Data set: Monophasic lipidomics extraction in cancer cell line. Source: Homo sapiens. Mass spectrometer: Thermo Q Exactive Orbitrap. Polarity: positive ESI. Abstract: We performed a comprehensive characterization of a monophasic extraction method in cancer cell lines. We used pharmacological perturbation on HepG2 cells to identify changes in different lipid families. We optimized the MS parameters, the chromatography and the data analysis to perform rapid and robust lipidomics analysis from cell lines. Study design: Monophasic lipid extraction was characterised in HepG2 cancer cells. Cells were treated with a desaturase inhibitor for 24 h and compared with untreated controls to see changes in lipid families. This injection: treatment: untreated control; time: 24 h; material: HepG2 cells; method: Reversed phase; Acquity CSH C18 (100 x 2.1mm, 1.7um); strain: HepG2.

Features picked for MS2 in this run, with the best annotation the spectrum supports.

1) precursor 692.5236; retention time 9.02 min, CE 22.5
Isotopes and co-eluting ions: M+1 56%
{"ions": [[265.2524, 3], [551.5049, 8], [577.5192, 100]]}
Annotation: The ion is C37H75NO8P+. Likely class: Glycerophospholipids.
Fragment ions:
- 551.5049 C35H67O4+

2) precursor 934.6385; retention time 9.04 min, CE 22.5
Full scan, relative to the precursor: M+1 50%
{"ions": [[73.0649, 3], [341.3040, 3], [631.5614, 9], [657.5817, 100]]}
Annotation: Lipid: PI 40:3 (C49H89O13P, [M+NH4]+).
Fragment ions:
- 657.5817 C43H77O4+

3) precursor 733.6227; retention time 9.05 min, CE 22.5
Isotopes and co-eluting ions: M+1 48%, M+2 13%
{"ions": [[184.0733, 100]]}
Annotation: Likely formula C41H85N2O6P ([M+H]+, ion C41H86N2O6P+).
Fragment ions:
- 184.0733 C5H15NO4P+

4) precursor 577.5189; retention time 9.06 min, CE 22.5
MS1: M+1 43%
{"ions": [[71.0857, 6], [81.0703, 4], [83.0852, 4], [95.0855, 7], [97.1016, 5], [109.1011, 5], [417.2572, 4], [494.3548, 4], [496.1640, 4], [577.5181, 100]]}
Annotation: The ion is C37H69O4+.
Fragment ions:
- 71.0857 C5H11+
- 81.0703 C6H9+
- 83.0852 C6H11+
- 95.0855 C7H11+
- 97.1016 C7H13+
- 109.1011 C8H13+
- 577.5181 precursor

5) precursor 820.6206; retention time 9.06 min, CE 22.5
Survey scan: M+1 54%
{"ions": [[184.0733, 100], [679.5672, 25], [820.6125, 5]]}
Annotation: ether phosphatidylcholine; PC O-40:6; C48H86NO7P; [M+H]+.
Fragment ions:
- 184.0733 C5H15NO4P+
- 820.6125 precursor

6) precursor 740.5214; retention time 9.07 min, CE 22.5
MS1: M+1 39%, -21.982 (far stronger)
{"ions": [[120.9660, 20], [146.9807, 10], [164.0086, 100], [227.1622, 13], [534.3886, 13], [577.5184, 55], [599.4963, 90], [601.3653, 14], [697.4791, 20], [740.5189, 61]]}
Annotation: Likely formula C39H76NO8P ([M+Na]+, ion C39H76NNaO8P+). Likely class: Glycerophospholipids.
Fragment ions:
- 164.0086 C2H8NNaO4P+
- 227.1622 C11H24NaO3+
- 697.4791 C37H71NaO8P+ (C2H5N lost)
- 740.5189 precursor

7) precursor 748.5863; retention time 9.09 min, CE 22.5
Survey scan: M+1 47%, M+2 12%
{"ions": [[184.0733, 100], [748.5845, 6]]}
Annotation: Likely formula C41H82NO8P ([M+H]+, ion C41H83NO8P+). Likely class: Glycerophospholipids.
Fragment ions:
- 184.0733 C5H15NO4P+
- 748.5845 precursor

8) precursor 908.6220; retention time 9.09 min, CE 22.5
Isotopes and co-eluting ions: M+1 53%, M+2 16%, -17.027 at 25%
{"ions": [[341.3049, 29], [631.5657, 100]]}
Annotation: Level 3: PI 38:2 | C47H87O13P | [M+NH4]+.
Fragment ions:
- 341.3049 C21H41O3+
- 631.5657 C41H75O4+

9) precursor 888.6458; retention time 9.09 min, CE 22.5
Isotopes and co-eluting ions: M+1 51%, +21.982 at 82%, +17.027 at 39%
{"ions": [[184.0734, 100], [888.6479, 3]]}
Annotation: Fragments are those of a phosphatidylcholine. Mass fits PC 44:7, C52H90NO8P, as [M+H]+.
Fragment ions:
- 184.0734 C5H15NO4P+
- 888.6479 precursor

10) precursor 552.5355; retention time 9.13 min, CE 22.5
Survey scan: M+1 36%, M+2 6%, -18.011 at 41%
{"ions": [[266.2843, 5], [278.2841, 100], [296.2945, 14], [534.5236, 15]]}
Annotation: Likely formula C35H69NO3 ([M+H]+, ion C35H70NO3+). Likely class: Sphingolipids.
Fragment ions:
- 266.2843 C18H36N+
- 278.2841 C19H36N+
- 296.2945 C19H38NO+
- 534.5236 C35H68NO2+ (H2O lost)

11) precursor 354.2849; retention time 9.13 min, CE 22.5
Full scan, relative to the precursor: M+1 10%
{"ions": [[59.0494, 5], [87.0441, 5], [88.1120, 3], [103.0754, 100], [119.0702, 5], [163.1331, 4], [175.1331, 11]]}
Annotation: Likely formula C17H36O6 ([M+NH4]+, ion C17H40NO6+). Likely class: Organooxygen compounds.
Structure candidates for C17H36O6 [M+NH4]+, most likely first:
- CCCCOCCOCCOCOCCOCCOCCCC (0.24)
- other (0.76)
Fragment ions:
- 59.0494 C3H7O+
- 87.0441 C4H7O2+
- 103.0754 C5H11O2+
- 119.0702 C5H11O3+
- 175.1331 C9H19O3+

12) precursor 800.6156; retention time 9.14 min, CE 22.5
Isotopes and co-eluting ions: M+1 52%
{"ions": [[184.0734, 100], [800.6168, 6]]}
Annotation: Tentative composition C45H87NO8P+.
Fragment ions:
- 184.0734 C5H15NO4P+
- 800.6168 precursor

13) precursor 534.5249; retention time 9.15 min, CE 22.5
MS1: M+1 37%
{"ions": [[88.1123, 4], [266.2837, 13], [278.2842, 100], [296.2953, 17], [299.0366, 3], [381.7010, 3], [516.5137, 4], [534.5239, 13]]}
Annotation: Lipid Cer 35:1;O2 (C35H69NO3, [M+H-H2O]+); chains and positions are not fixed.
Fragment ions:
- 266.2837 C18H36N+
- 278.2842 C19H36N+
- 296.2953 C19H38NO+
- 516.5137 C35H66NO+ (H2O lost)
- 534.5239 precursor

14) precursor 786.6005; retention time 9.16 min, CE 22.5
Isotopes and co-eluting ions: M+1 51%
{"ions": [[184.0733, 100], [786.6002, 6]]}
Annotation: The ion is C44H85NO8P+. Likely class: Glycerophospholipids.
Fragment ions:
- 184.0733 C5H15NO4P+
- 786.6002 precursor

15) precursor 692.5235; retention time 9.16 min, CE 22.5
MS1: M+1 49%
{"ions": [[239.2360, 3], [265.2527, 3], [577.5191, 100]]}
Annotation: The ion is C37H75NO8P+. Likely class: Glycerophospholipids.

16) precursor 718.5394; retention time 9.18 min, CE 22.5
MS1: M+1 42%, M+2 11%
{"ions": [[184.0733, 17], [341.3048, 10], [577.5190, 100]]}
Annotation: The ion is C39H77NO8P+. Likely class: Glycerophospholipids.
Fragment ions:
- 184.0733 C5H15NO4P+
- 341.3048 C21H41O3+
- 577.5190 C37H69O4+

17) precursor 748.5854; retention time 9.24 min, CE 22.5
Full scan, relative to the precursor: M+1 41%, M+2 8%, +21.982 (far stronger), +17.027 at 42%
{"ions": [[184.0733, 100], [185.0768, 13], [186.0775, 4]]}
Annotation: Fragments are those of a phosphatidylcholine. Mass fits PC 33:0, C41H82NO8P, as [M+H]+.
Fragment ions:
- 184.0733 C5H15NO4P+

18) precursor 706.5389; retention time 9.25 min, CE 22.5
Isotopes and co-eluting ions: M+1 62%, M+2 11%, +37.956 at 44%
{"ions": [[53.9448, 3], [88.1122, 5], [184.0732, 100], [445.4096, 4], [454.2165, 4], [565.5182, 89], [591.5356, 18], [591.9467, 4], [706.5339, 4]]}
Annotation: Precursor ion composition C38H77NO8P+; no structure assigned.
Fragment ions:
- 88.1122 C5H14N+
- 184.0732 C5H15NO4P+
- 565.5182 C36H69O4+
- 706.5339 precursor

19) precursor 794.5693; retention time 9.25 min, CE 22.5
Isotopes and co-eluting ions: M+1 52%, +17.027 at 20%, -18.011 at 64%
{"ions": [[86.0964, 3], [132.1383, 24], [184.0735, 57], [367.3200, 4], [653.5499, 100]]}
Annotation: The ion is C45H81NO8P+. Likely class: Glycerophospholipids.
Fragment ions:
- 132.1383 C7H18NO+
- 184.0735 C5H15NO4P+
- 653.5499 C43H73O4+

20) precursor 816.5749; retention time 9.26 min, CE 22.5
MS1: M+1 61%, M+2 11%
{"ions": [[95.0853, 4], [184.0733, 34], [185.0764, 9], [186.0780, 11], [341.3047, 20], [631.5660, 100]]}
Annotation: Level 3: PS 38:2 | C44H82NO10P | [M+H]+.
Fragment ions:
- 341.3047 C21H41O3+
- 631.5660 C41H75O4+

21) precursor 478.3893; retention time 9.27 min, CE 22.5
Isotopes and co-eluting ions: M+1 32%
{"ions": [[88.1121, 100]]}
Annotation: The ion is C29H52NO4+.
Fragment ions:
- 88.1121 C5H14N+

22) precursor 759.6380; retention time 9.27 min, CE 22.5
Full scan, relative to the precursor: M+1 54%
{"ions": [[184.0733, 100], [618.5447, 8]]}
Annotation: Fragments are those of a sphingomyelin. Mass fits SM 38:1;O2, C43H87N2O6P, as [M+H]+.
Fragment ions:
- 184.0733 C5H15NO4P+

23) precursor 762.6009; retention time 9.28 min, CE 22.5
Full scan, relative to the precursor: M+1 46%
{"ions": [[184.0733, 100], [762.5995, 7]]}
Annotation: Likely formula C42H84NO8P ([M+H]+, ion C42H85NO8P+). Likely class: Glycerophospholipids.
Fragment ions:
- 184.0733 C5H15NO4P+
- 762.5995 precursor

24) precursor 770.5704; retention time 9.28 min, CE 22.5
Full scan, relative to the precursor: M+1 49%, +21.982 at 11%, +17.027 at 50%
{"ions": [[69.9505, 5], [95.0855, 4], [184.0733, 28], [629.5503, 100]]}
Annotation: The ion is C43H81NO8P+.
Fragment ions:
- 184.0733 C5H15NO4P+
- 629.5503 C41H73O4+

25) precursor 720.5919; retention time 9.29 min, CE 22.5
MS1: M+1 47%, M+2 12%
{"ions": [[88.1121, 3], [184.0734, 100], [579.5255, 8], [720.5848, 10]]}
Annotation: Level 3: PC O-32:0 | C40H82NO7P | [M+H]+.
Fragment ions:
- 184.0734 C5H15NO4P+
- 720.5848 precursor

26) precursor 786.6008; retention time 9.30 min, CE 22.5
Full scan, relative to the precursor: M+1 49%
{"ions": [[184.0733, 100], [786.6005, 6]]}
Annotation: The ion is C44H85NO8P+. Likely class: Glycerophospholipids.
Fragment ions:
- 184.0733 C5H15NO4P+
- 786.6005 precursor

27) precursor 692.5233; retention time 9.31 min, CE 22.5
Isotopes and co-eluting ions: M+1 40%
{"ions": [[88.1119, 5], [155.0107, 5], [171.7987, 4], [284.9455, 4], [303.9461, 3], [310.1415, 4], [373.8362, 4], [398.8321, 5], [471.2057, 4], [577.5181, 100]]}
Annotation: The ion is C37H75NO8P+.
Fragment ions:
- 155.0107 C3H8O5P+

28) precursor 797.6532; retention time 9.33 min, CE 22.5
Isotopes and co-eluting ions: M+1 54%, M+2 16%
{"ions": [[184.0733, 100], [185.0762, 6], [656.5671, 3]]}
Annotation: Lipid SM 41:3;O2 (C46H89N2O6P, [M+H]+); chains and positions are not fixed.
Fragment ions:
- 184.0733 C5H15NO4P+

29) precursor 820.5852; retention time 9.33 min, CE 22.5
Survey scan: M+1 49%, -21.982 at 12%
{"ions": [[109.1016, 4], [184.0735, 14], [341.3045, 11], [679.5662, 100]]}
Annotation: The ion is C47H83NO8P+. Likely class: Glycerophospholipids.
Fragment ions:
- 109.1016 C8H13+
- 184.0735 C5H15NO4P+
- 341.3045 C21H41O3+
- 679.5662 C45H75O4+

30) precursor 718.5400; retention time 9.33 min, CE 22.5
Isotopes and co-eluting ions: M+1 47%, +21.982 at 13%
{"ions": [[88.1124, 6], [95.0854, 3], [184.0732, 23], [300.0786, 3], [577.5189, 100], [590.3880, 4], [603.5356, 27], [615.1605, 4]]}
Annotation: The ion is C39H77NO8P+.
Fragment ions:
- 88.1124 C5H14N+
- 184.0732 C5H15NO4P+
- 577.5189 C37H69O4+
